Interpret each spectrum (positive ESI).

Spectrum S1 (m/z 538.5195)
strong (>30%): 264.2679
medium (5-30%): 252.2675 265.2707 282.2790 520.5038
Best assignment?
Fragments are those of a ceramide. Mass fits Cer 18:1;O2/16:0, C34H67NO3, as [M+H]+. Double-bond positions are not determined. Elutes at 455 s.
Peak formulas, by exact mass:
252.2675 C17H34N+
264.2679 C18H34N+
282.2790 C18H36NO+

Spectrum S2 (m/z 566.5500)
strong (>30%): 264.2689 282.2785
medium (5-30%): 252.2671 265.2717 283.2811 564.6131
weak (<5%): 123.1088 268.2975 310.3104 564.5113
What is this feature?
Lipid: Cer 18:1;O2/18:0 (C36H71NO3, [M+H]+). Double-bond positions are not determined. Elutes at 728 s.
Peak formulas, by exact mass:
252.2671 C17H34N+
264.2689 C18H34N+
282.2785 C18H36NO+
310.3104 C20H40NO+

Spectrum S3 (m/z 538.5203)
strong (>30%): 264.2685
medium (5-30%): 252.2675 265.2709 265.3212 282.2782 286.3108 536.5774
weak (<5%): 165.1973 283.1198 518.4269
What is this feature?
Head-group and chain ions give ceramide: Cer 18:1;O2/16:0, C34H67NO3, [M+H]+. Double-bond positions are not determined. Elutes at 569 s.
Peak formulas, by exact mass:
252.2675 C17H34N+
264.2685 C18H34N+
282.2782 C18H36NO+
286.3108 C18H40NO+

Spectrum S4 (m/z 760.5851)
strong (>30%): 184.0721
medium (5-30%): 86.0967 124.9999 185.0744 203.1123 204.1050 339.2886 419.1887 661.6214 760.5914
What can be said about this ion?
[M+H]+ of PC 34:1, C42H82NO8P (rule-based lipid annotation). Sum composition; the individual chains are not resolved. Elutes at 436 s.
Peak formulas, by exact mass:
86.0967 C5H12N+
124.9999 C2H6O4P+
184.0721 C5H15NO4P+
339.2886 C21H39O3+
760.5914 precursor

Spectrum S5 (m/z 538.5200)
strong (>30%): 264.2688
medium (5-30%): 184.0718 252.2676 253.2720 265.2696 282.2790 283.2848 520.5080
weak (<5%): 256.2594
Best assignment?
Head-group and chain ions give ceramide: Cer 18:1;O2/16:0, C34H67NO3, [M+H]+. Elutes at 461 s.
Peak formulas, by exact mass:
252.2676 C17H34N+
264.2688 C18H34N+
282.2790 C18H36NO+
520.5080 C34H66NO2+ (H2O lost)

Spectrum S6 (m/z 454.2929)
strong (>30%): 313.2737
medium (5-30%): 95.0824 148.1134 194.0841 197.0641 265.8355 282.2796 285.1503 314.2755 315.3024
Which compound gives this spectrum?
lysophosphatidylethanolamine; LPE 16:0; C21H44NO7P; [M+H]+. Elutes at 392 s.
Peak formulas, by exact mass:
282.2796 C18H36NO+ (C3H9O6P lost)
313.2737 C19H37O3+ (C2H8NO4P lost)

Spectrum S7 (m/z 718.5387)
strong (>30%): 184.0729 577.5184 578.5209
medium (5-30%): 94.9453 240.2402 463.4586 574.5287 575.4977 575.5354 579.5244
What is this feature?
Ion formula C39H77NO8P+; adduct and structure open. Class: Glycerophospholipids. (p = 0.99). Elutes at 776 s.
Peak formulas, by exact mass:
184.0729 C5H15NO4P+
574.5287 C34H73NO3P+ (C5H4O5 lost)
575.5354 C38H71O3+ (CH6NO5P lost)
577.5184 C37H69O4+ (C2H8NO4P lost)

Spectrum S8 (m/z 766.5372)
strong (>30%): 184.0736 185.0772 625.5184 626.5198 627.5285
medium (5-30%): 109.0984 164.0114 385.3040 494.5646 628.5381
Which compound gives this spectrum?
Ion formula C43H77NO8P+; adduct and structure open. Class: Glycerophospholipids. (p = 0.90). Elutes at 571 s.
Peak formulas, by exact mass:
164.0114 C4H7NO4P+
184.0736 C5H15NO4P+
494.5646 C34H72N+
625.5184 C41H69O4+ (C2H8NO4P lost)

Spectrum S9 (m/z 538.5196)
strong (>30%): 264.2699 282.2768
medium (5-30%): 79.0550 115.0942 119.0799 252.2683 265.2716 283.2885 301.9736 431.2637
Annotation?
Level 3: Cer 18:1;O2/16:0 | C34H67NO3 | [M+H]+. Elutes at 394 s.
Peak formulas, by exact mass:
79.0550 C6H7+
252.2683 C17H34N+
264.2699 C18H34N+

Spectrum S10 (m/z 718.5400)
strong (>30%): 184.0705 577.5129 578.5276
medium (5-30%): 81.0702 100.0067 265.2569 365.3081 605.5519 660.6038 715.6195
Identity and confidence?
PE 34:1, C39H76NO8P, [M+H]+; phosphatidylethanolamine by its class-specific fragments. Elutes at 751 s.
Peak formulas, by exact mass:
81.0702 C6H9+
365.3081 C26H39N+•
578.5276 C33H73NO4P+ (C6H4O4 lost)

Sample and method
Species named by the depositors: Pseudomonas aeruginosa group
Acquired on: maXis
Material: sputum culture in artificial CF medium
Health: cystic fibrosis
Setting: pH 7
Project: WinCF pH Experiments
